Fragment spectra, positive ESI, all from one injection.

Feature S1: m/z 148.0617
{"peaks": {"84.044": [29, "C4H6NO+ (loss of CH2O2 + H2O)"],"84.081": 9,"88.039": [6, "C3H6NO2+ (loss of C2H4O2)"],"102.055": [24, "C4H8NO2+ (loss of CH2O2)"],"130.050": [41, "C5H8NO3+ (loss of H2O)"],"130.087": 15,"131.054": 2,"131.093": 1,"148.061": [100, "C5H10NO4+ precursor"]}}
Call: C5H9NO4, seen as [M+H]+; assigned to glutamic acid, NC(CCC(=O)O)C(=O)O. Confidence 0.93. tR 16 s.
Candidates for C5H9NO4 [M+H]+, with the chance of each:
glutamic acid, NC(CCC(=O)O)C(=O)O: 0.93
something else: 0.07

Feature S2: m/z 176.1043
{"peaks": {"84.043": 4,"111.057": 3,"113.071": [23, "C5H9N2O+ (loss of CH5NO2)"],"115.086": [6, "C5H11N2O+ (loss of CH3NO2)"],"116.071": [4, "C5H10NO2+ (loss of CH4N2O)"],"129.071": 5,"130.052": 9,"157.062": 12,"159.078": [100, "C6H11N2O3+ (loss of NH3)"],"160.079": 8,"176.104": [64, "C6H14N3O3+ precursor"]}}
Call: C6H13N3O3, [M+H]+: Citrulline or an isomer (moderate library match). N=C(O)NCCCC(N)C(=O)O. tR 16 s.

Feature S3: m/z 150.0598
{"peaks": {"84.045": [2, "C4H6NO+ (loss of CH6OS)"],"87.024": 2,"102.056": [8, "C4H8NO2+ (loss of CH4S)"],"104.053": [42, "C4H10NS+ (loss of CH2O2)"],"105.057": 2,"133.033": [40, "C5H9O2S+ (loss of NH3)"],"135.029": 2,"150.059": [100, "C5H12NO2S+ precursor"]}}
Call: C5H11NO2S, seen as [M+H]+; assigned to Methionine, CSCCC(N)C(=O)O. Class: Carboxylic acids and derivatives. Confidence 0.91. tR 20 s.
Candidates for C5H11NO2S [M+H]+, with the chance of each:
Methionine, CSCCC(N)C(=O)O: 0.91
something else: 0.09

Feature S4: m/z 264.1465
{"peaks": {"86.096": [15, "C5H12N+ (loss of C6H10O6)"],"131.058": 7,"132.102": [57, "C6H14NO2+ (loss of C5H8O4)"],"134.051": 4,"154.051": 5,"182.119": [14, "C10H16NO2+ (loss of CH6O4)"],"200.130": 45,"201.134": 10,"218.143": 17,"228.125": [44, "C11H18NO4+ (loss of 2 H2O)"],"229.129": 4,"246.136": [100, "C11H20NO5+ (loss of H2O)"],"247.137": 19,"264.145": [50, "C11H22NO6+ precursor"]}}
Call: Likely formula C11H21NO6 ([M+H]+, ion C11H22NO6+). Confidence 0.96. tR 21 s.
Candidates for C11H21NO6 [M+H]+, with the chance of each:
CC(C)CC(NCC(=O)C(O)C(O)CO)C(=O)O: 0.19
CC(C)CC(NCC1(O)OCC(O)C1O)C(=O)O (in silico): 0.11
CCC(C)C(NCC(=O)C(O)C(O)CO)C(=O)O: 0.04
something else: 0.66

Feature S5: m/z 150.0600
{"peaks": {"85.029": 2,"102.056": [5, "C4H8NO2+ (loss of CH4S)"],"104.054": [32, "C4H10NS+ (loss of CH2O2)"],"105.040": 2,"105.056": 2,"133.032": [41, "C5H9O2S+ (loss of NH3)"],"134.039": 1,"150.059": [100, "C5H12NO2S+ precursor"]}}
Call: C5H11NO2S, seen as [M+H]+; assigned to Methionine, CSCCC(N)C(=O)O. Confidence 0.91. tR 21 s.
Candidates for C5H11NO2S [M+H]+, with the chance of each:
Methionine, CSCCC(N)C(=O)O: 0.91
something else: 0.09

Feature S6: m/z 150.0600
{"peaks": {"87.012": 1,"102.055": [4, "C4H8NO2+ (loss of CH4S)"],"104.053": [43, "C4H10NS+ (loss of CH2O2)"],"105.034": 2,"131.054": 2,"133.033": [43, "C5H9O2S+ (loss of NH3)"],"134.033": 4,"135.031": 3,"150.059": [100, "C5H12NO2S+ precursor"]}}
Call: C5H11NO2S, seen as [M+H]+; assigned to Methionine, CSCCC(N)C(=O)O. Class: Carboxylic acids and derivatives. Confidence 0.90. tR 22 s.
Candidates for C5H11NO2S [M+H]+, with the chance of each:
Methionine, CSCCC(N)C(=O)O: 0.90
something else: 0.10

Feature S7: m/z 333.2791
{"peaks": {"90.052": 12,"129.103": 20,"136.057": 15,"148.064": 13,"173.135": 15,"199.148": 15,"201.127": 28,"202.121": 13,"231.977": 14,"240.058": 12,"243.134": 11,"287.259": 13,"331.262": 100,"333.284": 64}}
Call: Not annotated. tR 25 s.

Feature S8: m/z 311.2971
{"peaks": {"81.069": [17, "C6H9+"],"83.085": [36, "C6H11+"],"97.102": [24, "C7H13+"],"109.102": [14, "C8H13+"],"121.102": [20, "C9H13+ (loss of C11H26O2)"],"149.132": [16, "C11H17+ (loss of C9H22O2)"],"245.225": 13,"247.245": [50, "C18H31+ (loss of C2H8O2)"],"248.243": 17,"263.239": 20,"265.255": [75, "C18H33O+ (loss of C2H6O)"],"266.259": 13,"309.279": 18,"311.297": [100, "C20H39O2+ precursor"]}}
Call: Level 3: C20H38O2 | [M+H]+ | FA 18:1 ethyl ester or isomer. tR 57 s.

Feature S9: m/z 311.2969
{"peaks": {"83.085": [24, "C6H11+"],"95.086": [12, "C7H11+"],"97.101": [13, "C7H13+"],"109.102": [12, "C8H13+"],"121.103": [18, "C9H13+ (loss of C11H26O2)"],"135.119": 20,"149.135": 21,"163.151": 12,"245.229": 18,"247.245": 36,"263.238": [23, "C18H31O+ (loss of C2H8O)"],"265.254": [65, "C18H33O+ (loss of C2H6O)"],"266.264": 11,"311.298": [100, "C20H39O2+ precursor"]}}
Call: The ion is C20H39O2+. May be an in-source fragment. Confidence 1.00. tR 58 s.

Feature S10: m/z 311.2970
{"peaks": {"83.086": [22, "C6H11+"],"95.086": [16, "C7H11+"],"97.100": [25, "C7H13+"],"111.118": [14, "C8H15+"],"121.103": 18,"135.118": [22, "C10H15+ (loss of C10H24O2)"],"149.133": [13, "C11H17+ (loss of C9H22O2)"],"163.149": [14, "C12H19+ (loss of C8H20O2)"],"245.229": 14,"247.245": 48,"263.241": 17,"265.254": [65, "C18H33O+ (loss of C2H6O)"],"309.279": 17,"311.296": [100, "C20H39O2+ precursor"]}}
Call: The ion is C20H39O2+. May be an in-source fragment. Confidence 1.00. tR 60 s.

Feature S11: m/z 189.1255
{"peaks": {"75.055": [9, "C2H7N2O+ (loss of C6H10O2)"],"85.101": [4, "C6H13+ (loss of C2H4N2O3)"],"86.095": [33, "C5H12N+ (loss of C3H5NO3)"],"86.965": 4,"114.974": 4,"125.992": 7,"132.101": [65, "C6H14NO2+ (loss of C2H3NO)"],"133.105": 4,"143.000": 4,"143.119": [93, "C7H15N2O+ (loss of CH2O2)"],"144.121": 4,"145.042": 5,"171.113": [10, "C8H15N2O2+ (loss of H2O)"],"189.125": [100, "C8H17N2O3+ precursor"]}}
Call: Likely formula C8H16N2O3 ([M+H]+, ion C8H17N2O3+). Confidence 0.99. tR 87 s.
Candidates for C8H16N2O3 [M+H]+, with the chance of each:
Gly-Ile, CCC(C)C(NC(=O)CN)C(=O)O: 0.17
something else: 0.83

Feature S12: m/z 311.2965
{"peaks": {"81.069": [11, "C6H9+"],"95.086": [14, "C7H11+"],"97.064": [12, "C6H9O+"],"97.102": [10, "C7H13+"],"109.101": [10, "C8H13+"],"111.117": [11, "C8H15+"],"121.100": [13, "C9H13+ (loss of C11H26O2)"],"135.117": [15, "C10H15+ (loss of C10H24O2)"],"245.229": [18, "C18H29+ (loss of C2H10O2)"],"247.245": 36,"263.237": [27, "C18H31O+ (loss of C2H8O)"],"265.254": [81, "C18H33O+ (loss of C2H6O)"],"266.255": 10,"311.296": [100, "C20H39O2+ precursor"]}}
Call: Likely formula C20H38O2 ([M+H]+, ion C20H39O2+). Class: Fatty Acyls. Confidence 0.94. tR 91 s.

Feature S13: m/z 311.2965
{"peaks": {"83.085": [16, "C6H11+"],"95.085": [14, "C7H11+"],"97.101": [15, "C7H13+"],"107.086": [17, "C8H11+"],"109.101": [18, "C8H13+"],"121.103": [14, "C9H13+ (loss of C11H26O2)"],"123.119": 13,"149.132": [13, "C11H17+ (loss of C9H22O2)"],"163.151": 14,"245.229": 15,"247.243": [52, "C18H31+ (loss of C2H8O2)"],"263.240": 22,"265.254": [39, "C18H33O+ (loss of C2H6O)"],"311.297": 100}}
Call: [M+H]+ of FA 18:1 ethyl ester, C20H38O2. Confidence 0.93. tR 92 s.

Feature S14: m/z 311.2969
{"peaks": {"83.086": [21, "C6H11+"],"95.086": [19, "C7H11+"],"97.063": 13,"109.101": [23, "C8H13+"],"111.117": [19, "C8H15+"],"135.118": [32, "C10H15+ (loss of C10H24O2)"],"149.134": [20, "C11H17+ (loss of C9H22O2)"],"165.167": 19,"245.226": 18,"247.244": [59, "C18H31+ (loss of C2H8O2)"],"263.238": 18,"265.255": [85, "C18H33O+ (loss of C2H6O)"],"309.282": 23,"311.296": [100, "C20H39O2+ precursor"]}}
Call: Level 3: C20H38O2 | [M+H]+ | FA 18:1 ethyl ester or isomer. tR 93 s.

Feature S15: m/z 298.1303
{"peaks": {"120.082": [12, "C8H10N+ (loss of C6H10O6)"],"130.065": [4, "C9H8N+ (loss of C5H12O6)"],"131.057": 6,"132.083": 4,"162.095": 4,"166.074": 9,"216.102": [4, "C13H14NO2+ (loss of CH6O4)"],"234.114": [27, "C13H16NO3+ (loss of CH2O2 + H2O)"],"235.116": 3,"262.109": [25, "C14H16NO4+ (loss of 2 H2O)"],"263.115": 4,"280.119": [100, "C14H18NO5+ (loss of H2O)"],"281.121": 14,"298.132": [19, "C14H20NO6+ precursor"]}}
Call: Likely formula C14H19NO6 ([M+H]+, ion C14H20NO6+). Confidence 0.93. tR 98 s.
Candidates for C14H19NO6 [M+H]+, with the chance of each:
O=C(O)C(Cc1ccccc1)NCC1(O)OCC(O)C1O: 0.24
O=C(O)C(Cc1ccccc1)NCC(=O)C(O)C(O)CO: 0.19
something else: 0.57

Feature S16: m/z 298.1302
{"peaks": {"91.054": [5, "C7H7+"],"120.082": [12, "C8H10N+ (loss of C6H10O6)"],"131.060": 8,"162.094": 6,"166.074": 7,"198.092": [4, "C13H12NO+ (loss of CH8O5)"],"216.103": [7, "C13H14NO2+ (loss of CH6O4)"],"234.114": [25, "C13H16NO3+ (loss of CH2O2 + H2O)"],"252.125": [5, "C13H18NO4+ (loss of CH2O2)"],"262.110": [22, "C14H16NO4+ (loss of 2 H2O)"],"263.113": 9,"280.120": [100, "C14H18NO5+ (loss of H2O)"],"281.122": 12,"298.131": [30, "C14H20NO6+ precursor"]}}
Call: Likely formula C14H19NO6 ([M+H]+, ion C14H20NO6+). Confidence 0.92. tR 99 s.
Candidates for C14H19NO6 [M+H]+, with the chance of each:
O=C(O)C(Cc1ccccc1)NCC1(O)OCC(O)C1O: 0.24
O=C(O)C(Cc1ccccc1)NCC(=O)C(O)C(O)CO: 0.19
something else: 0.57

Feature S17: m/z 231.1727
{"peaks": {"84.079": 3,"86.097": [72, "C5H12N+ (loss of C6H11NO3)"],"87.099": 4,"116.072": [4, "C5H10NO2+ (loss of C6H13NO)"],"120.066": [3, "C4H10NO3+ (loss of C7H13N)"],"129.103": [8, "C6H13N2O+ (loss of C5H10O2)"],"132.099": 4,"147.113": [4, "C6H15N2O2+ (loss of C5H8O)"],"185.164": [5, "C10H21N2O+ (loss of CH2O2)"],"187.146": [3, "C9H19N2O2+ (loss of C2H4O)"],"193.138": 3,"198.108": 3,"204.134": 7,"231.172": [100, "C11H23N2O3+ precursor"]}}
Call: Likely formula C11H22N2O3 ([M+H]+, ion C11H23N2O3+). Confidence 0.93. tR 103 s.
Candidates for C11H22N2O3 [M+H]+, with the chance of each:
CCCCNCC(=O)NC(C(=O)O)C(C)C: 0.30
H-Ile-Val-OH, CCC(C)C(N)C(=O)NC(C(=O)O)C(C)C: 0.03
Valylleucine, CC(C)CC(NC(=O)C(N)C(C)C)C(=O)O: 0.03
something else: 0.64

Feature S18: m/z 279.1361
{"peaks": {"116.071": [80, "C5H10NO2+ (loss of C9H9NO2)"],"117.061": 4,"117.076": 6,"119.050": [7, "C8H7O+ (loss of C6H12N2O3)"],"120.084": 7,"136.077": [92, "C8H10NO+ (loss of C6H9NO3)"],"137.075": 6,"147.118": 4,"176.090": 5,"177.100": 5,"216.103": [4, "C13H14NO2+ (loss of CH5NO2)"],"262.111": 4,"263.107": 7,"279.135": [100, "C14H19N2O4+ precursor"]}}
Call: C14H18N2O4, [M+H]+: tyrosyl-proline or an isomer (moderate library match). NC(Cc1ccc(O)cc1)C(=O)N1CCCC1C(=O)O. tR 109 s.

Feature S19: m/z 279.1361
{"peaks": {"86.097": [16, "C5H12N+ (loss of C9H7NO4)"],"116.071": [95, "C5H10NO2+ (loss of C9H9NO2)"],"117.074": 15,"120.079": [9, "C8H10N+ (loss of C6H9NO4)"],"129.102": 9,"136.076": [100, "C8H10NO+ (loss of C6H9NO3)"],"137.077": 13,"147.045": [7, "C9H7O2+ (loss of C5H12N2O2)"],"200.075": 8,"205.099": 9,"221.093": 7,"234.123": 11,"246.078": 12,"279.135": [96, "C14H19N2O4+ precursor"]}}
Call: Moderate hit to tyrosyl-proline, NC(Cc1ccc(O)cc1)C(=O)N1CCCC1C(=O)O; C14H18N2O4 as [M+H]+. The formula is firmer than the structure. tR 110 s.

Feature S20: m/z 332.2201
{"peaks": {"86.096": [73, "C5H12N+"],"129.102": [7, "C6H13N2O+"],"132.101": [8, "C6H14NO2+"],"157.133": [8, "C8H17N2O+ (loss of C7H13NO4)"],"185.167": [86, "C10H21N2O+ (loss of C5H9NO4)"],"186.168": 12,"200.104": 7,"213.162": [100, "C11H21N2O2+ (loss of C4H9NO3)"],"214.120": 7,"214.165": 20,"215.141": 9,"233.152": 15,"314.209": [12, "C15H28N3O4+ (loss of H2O)"],"332.219": [19, "C15H30N3O5+ precursor"]}}
Call: Likely formula C15H29N3O5 ([M+H]+, ion C15H30N3O5+). Confidence 0.96. tR 111 s.
Candidates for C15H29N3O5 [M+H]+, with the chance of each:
Ile-Val-Thr, CCC(C)C(N)C(=O)NC(C(=O)NC(C(=O)O)C(C)O)C(C)C: 0.06
Leu-Val-Thr, CC(C)CC(N)C(=O)NC(C(=O)NC(C(=O)O)C(C)O)C(C)C: 0.06
something else: 0.88

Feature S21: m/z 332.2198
{"peaks": {"86.096": [49, "C5H12N+"],"120.067": [7, "C4H10NO3+"],"136.076": [12, "C8H10NO+ (loss of C7H20N2O4)"],"185.167": 73,"186.171": 12,"201.085": [10, "C8H13N2O4+ (loss of C7H17NO)"],"213.161": [100, "C11H21N2O2+ (loss of C4H9NO3)"],"214.122": [7, "C14H16NO+ (loss of CH14N2O4)"],"214.167": 22,"215.143": 16,"233.152": 8,"314.171": 8,"314.207": [10, "C15H28N3O4+ (loss of H2O)"],"332.218": [16, "C15H30N3O5+ precursor"]}}
Call: Likely formula C15H29N3O5 ([M+H]+, ion C15H30N3O5+). Confidence 0.96. tR 112 s.
Candidates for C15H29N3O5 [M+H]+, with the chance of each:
Ile-Val-Thr, CCC(C)C(N)C(=O)NC(C(=O)NC(C(=O)O)C(C)O)C(C)C: 0.06
Leu-Val-Thr, CC(C)CC(N)C(=O)NC(C(=O)NC(C(=O)O)C(C)O)C(C)C: 0.06
something else: 0.88

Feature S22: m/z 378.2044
{"peaks": {"116.071": [100, "C5H10NO2+"],"119.051": [10, "C8H7O+"],"120.082": [22, "C8H10N+"],"129.103": [12, "C6H13N2O+"],"136.077": [98, "C8H10NO+"],"219.158": [8, "C11H23O4+ (loss of C8H5N3O)"],"235.147": [59, "C18H19+ (loss of CH9N3O5)"],"236.151": 10,"247.147": 16,"263.141": 84,"264.147": 14,"279.135": [22, "C14H19N2O4+ (loss of C5H9NO)"],"297.169": [8, "C16H25O5+ (loss of C3H3N3)"],"378.200": [39, "C19H28N3O5+ precursor"]}}
Call: Likely formula C19H27N3O5 ([M+H]+, ion C19H28N3O5+). Confidence 0.94. tR 119 s.
Candidates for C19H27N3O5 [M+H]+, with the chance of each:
Val-Tyr-Pro, CC(C)C(N)C(=O)NC(Cc1ccc(O)cc1)C(=O)N1CCCC1C(=O)O: 0.13
Tyr-Val-Pro, CC(C)C(NC(=O)C(N)Cc1ccc(O)cc1)C(=O)N1CCCC1C(=O)O: 0.04
something else: 0.83

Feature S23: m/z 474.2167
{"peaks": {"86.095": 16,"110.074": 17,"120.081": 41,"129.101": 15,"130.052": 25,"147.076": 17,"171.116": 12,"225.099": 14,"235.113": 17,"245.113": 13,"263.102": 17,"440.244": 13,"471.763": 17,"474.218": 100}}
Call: No confident match or formula. tR 121 s.

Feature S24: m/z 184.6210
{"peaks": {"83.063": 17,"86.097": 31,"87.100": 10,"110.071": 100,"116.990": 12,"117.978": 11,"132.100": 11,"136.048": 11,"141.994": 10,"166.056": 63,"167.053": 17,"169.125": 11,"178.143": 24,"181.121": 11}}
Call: Unknown. tR 122 s.

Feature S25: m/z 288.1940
{"peaks": {"86.096": [27, "C5H12N+"],"116.071": [26, "C5H10NO2+ (loss of C8H16N2O2)"],"118.089": 9,"120.080": [8, "C8H10N+ (loss of C5H16N2O4)"],"129.103": [80, "C6H13N2O+ (loss of C7H13NO3)"],"132.104": 49,"143.118": [29, "C7H15N2O+ (loss of C6H11NO3)"],"157.100": [100, "C12H13+ (loss of CH13N3O4)"],"158.104": 8,"171.114": [68, "C8H15N2O2+ (loss of C5H11NO2)"],"205.138": 7,"231.172": [10, "C11H23N2O3+ (loss of C2H3NO)"],"257.110": 8,"288.193": [28, "C13H26N3O4+ precursor"]}}
Call: Likely formula C13H25N3O4 ([M+H]+, ion C13H26N3O4+). Confidence 0.97. tR 131 s.
Candidates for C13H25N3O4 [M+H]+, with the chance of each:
Gly-Val-Leu, CC(C)CC(NC(=O)C(NC(=O)CN)C(C)C)C(=O)O: 0.16
Gly-Leu-Val, CC(C)CC(NC(=O)CN)C(=O)NC(C(=O)O)C(C)C: 0.11
Gly-Val-Ile, CCC(C)C(NC(=O)C(NC(=O)CN)C(C)C)C(=O)O: 0.09
Gly-Ile-Val, CCC(C)C(NC(=O)CN)C(=O)NC(C(=O)O)C(C)C: 0.07
something else: 0.57

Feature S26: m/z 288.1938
{"peaks": {"86.096": [57, "C5H12N+"],"116.071": [32, "C5H10NO2+ (loss of C8H16N2O2)"],"129.103": [78, "C6H13N2O+ (loss of C7H13NO3)"],"132.106": 39,"133.103": 9,"135.043": [10, "C8H7O2+ (loss of C5H19N3O2)"],"143.119": [100, "C7H15N2O+ (loss of C6H11NO3)"],"157.098": [77, "C7H13N2O2+ (loss of C6H13NO2)"],"160.109": [8, "C6H14N3O2+ (loss of C7H12O2)"],"171.114": [58, "C8H15N2O2+ (loss of C5H11NO2)"],"223.828": 12,"241.100": 12,"252.046": 8,"288.198": 23}}
Call: Likely formula C13H25N3O4 ([M+H]+, ion C13H26N3O4+). Confidence 0.95. tR 132 s.
Candidates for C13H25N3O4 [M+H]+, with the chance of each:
Gly-Val-Leu, CC(C)CC(NC(=O)C(NC(=O)CN)C(C)C)C(=O)O: 0.16
Gly-Leu-Val, CC(C)CC(NC(=O)CN)C(=O)NC(C(=O)O)C(C)C: 0.11
Gly-Val-Ile, CCC(C)C(NC(=O)C(NC(=O)CN)C(C)C)C(=O)O: 0.09
Gly-Ile-Val, CCC(C)C(NC(=O)CN)C(=O)NC(C(=O)O)C(C)C: 0.07
something else: 0.57

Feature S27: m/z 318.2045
{"peaks": {"86.097": [70, "C5H12N+"],"102.091": [24, "C5H12NO+"],"116.071": [14, "C5H10NO2+"],"120.082": [14, "C8H10N+ (loss of C6H18N2O5)"],"123.118": [16, "C9H15+ (loss of C5H13N3O5)"],"132.105": 14,"159.115": [49, "C12H15+ (loss of C2H13N3O5)"],"173.130": [100, "C8H17N2O2+ (loss of C6H11NO3)"],"187.110": 44,"201.126": 69,"203.140": [13, "C9H19N2O3+ (loss of C5H9NO2)"],"231.171": [18, "C11H23N2O3+ (loss of C3H5NO2)"],"316.214": 95,"318.201": [37, "C14H28N3O5+ precursor"]}}
Call: Likely formula C14H27N3O5 ([M+H]+, ion C14H28N3O5+). Class: Carboxylic acids and derivatives. Confidence 0.96. tR 132 s.

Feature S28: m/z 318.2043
{"peaks": {"84.080": [11, "C5H10N+"],"86.097": [27, "C5H12N+"],"102.092": [48, "C5H12NO+"],"120.081": [16, "C8H10N+ (loss of C6H18N2O5)"],"123.120": 8,"128.106": [8, "C7H14NO+ (loss of C7H14N2O4)"],"159.113": [43, "C7H15N2O2+ (loss of C7H13NO3)"],"173.130": [100, "C8H17N2O2+ (loss of C6H11NO3)"],"174.132": 13,"187.110": 65,"201.125": [44, "C9H17N2O3+ (loss of C5H11NO2)"],"231.173": 8,"316.214": 77,"318.207": 23}}
Call: Likely formula C14H27N3O5 ([M+H]+, ion C14H28N3O5+). Confidence 0.96. tR 133 s.

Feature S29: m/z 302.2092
{"peaks": {"86.095": [32, "C5H12N+"],"112.113": [12, "C7H14N+ (loss of C7H14N2O4)"],"118.087": [12, "C5H12NO2+ (loss of C9H16N2O2)"],"132.106": 32,"143.119": [100, "C7H15N2O+ (loss of C7H13NO3)"],"157.111": 17,"157.135": 84,"171.114": [82, "C8H15N2O2+ (loss of C6H13NO2)"],"183.151": [12, "C10H19N2O+ (loss of C4H9NO3)"],"185.130": [97, "C9H17N2O2+ (loss of C5H11NO2)"],"203.141": 14,"231.171": [26, "C11H23N2O3+ (loss of C3H5NO)"],"300.203": 17,"302.209": 62}}
Call: Likely formula C14H27N3O4 ([M+H]+, ion C14H28N3O4+). Confidence 0.92. tR 135 s.
Candidates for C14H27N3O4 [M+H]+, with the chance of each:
Ala-Leu-Val, CC(C)CC(NC(=O)C(C)N)C(=O)NC(C(=O)O)C(C)C: 0.17
Ala-Ile-Val, CCC(C)C(NC(=O)C(C)N)C(=O)NC(C(=O)O)C(C)C: 0.09
Ala-Val-Leu, CC(C)CC(NC(=O)C(NC(=O)C(C)N)C(C)C)C(=O)O: 0.03
something else: 0.71

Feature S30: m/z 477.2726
{"peaks": {"86.096": 4,"116.072": [26, "C5H10NO2+"],"136.077": [68, "C8H10NO+"],"171.152": 31,"199.145": [34, "C10H19N2O2+"],"200.147": 3,"279.136": [100, "C14H19N2O4+ (loss of C10H18N2O2)"],"280.139": 13,"317.184": 6,"362.210": 66,"363.212": 11,"475.258": 3,"477.271": [83, "C24H37N4O6+ precursor"]}}
Call: Likely formula C24H36N4O6 ([M+H]+, ion C24H37N4O6+). Confidence 0.99. tR 141 s.

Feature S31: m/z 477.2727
{"peaks": {"116.071": [25, "C5H10NO2+"],"119.051": 4,"136.077": [58, "C8H10NO+"],"137.080": 4,"171.152": 20,"199.146": 31,"200.149": 4,"279.136": [100, "C14H19N2O4+ (loss of C10H18N2O2)"],"280.141": 15,"317.189": 5,"362.209": [50, "C19H28N3O4+ (loss of C5H9NO2)"],"363.211": 9,"477.272": [75, "C24H37N4O6+ precursor"]}}
Call: Likely formula C24H36N4O6 ([M+H]+, ion C24H37N4O6+). Confidence 1.00. tR 143 s.

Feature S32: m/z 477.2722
{"peaks": {"116.071": [20, "C5H10NO2+"],"136.077": [48, "C8H10NO+"],"137.081": 5,"171.151": 25,"199.146": [28, "C10H19N2O2+"],"200.146": 4,"279.136": [100, "C14H19N2O4+ (loss of C10H18N2O2)"],"280.139": 19,"317.188": 4,"362.209": [54, "C19H28N3O4+ (loss of C5H9NO2)"],"363.212": 8,"475.266": 4,"477.273": 69}}
Call: Likely formula C24H36N4O6 ([M+H]+, ion C24H37N4O6+). Confidence 1.00. tR 144 s.

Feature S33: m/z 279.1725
{"peaks": {"86.095": [14, "C5H12N+ (loss of C10H11NO3)"],"120.082": [100, "C8H10N+ (loss of C7H13NO3)"],"121.085": 8,"130.067": 4,"130.087": [6, "C6H12NO2+ (loss of C9H11NO)"],"132.102": [7, "C6H14NO2+ (loss of C9H9NO)"],"143.119": 26,"159.093": [6, "C10H11N2+ (loss of C5H12O3)"],"171.114": 12,"204.132": 4,"233.165": [7, "C14H21N2O+ (loss of CH2O2)"],"261.166": 4,"267.143": 4,"279.171": [56, "C15H23N2O3+ precursor"]}}
Call: C15H22N2O3, [M+H]+: H-Phe-Leu-OH or an isomer (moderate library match). CC(C)CC(NC(=O)C(N)Cc1ccccc1)C(=O)O Could also be Phenylalanylisoleucine (CCC(C)C(NC(=O)C(N)Cc1ccccc1)C(=O)O). tR 146 s.

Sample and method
Sample origin: Mus musculus
Instrument: maXis
Sample metadata: material: feces; antibiotics: none; method: reverse phase C18, ESI positive, maXis Impact HD; strain: C57Bl/6; extract: ethanol-water (9:1); treatment: high-fat diet; genotype: Cd8a knockout; time: 11 months; health: NASH, HCC, CD8KO
Dataset: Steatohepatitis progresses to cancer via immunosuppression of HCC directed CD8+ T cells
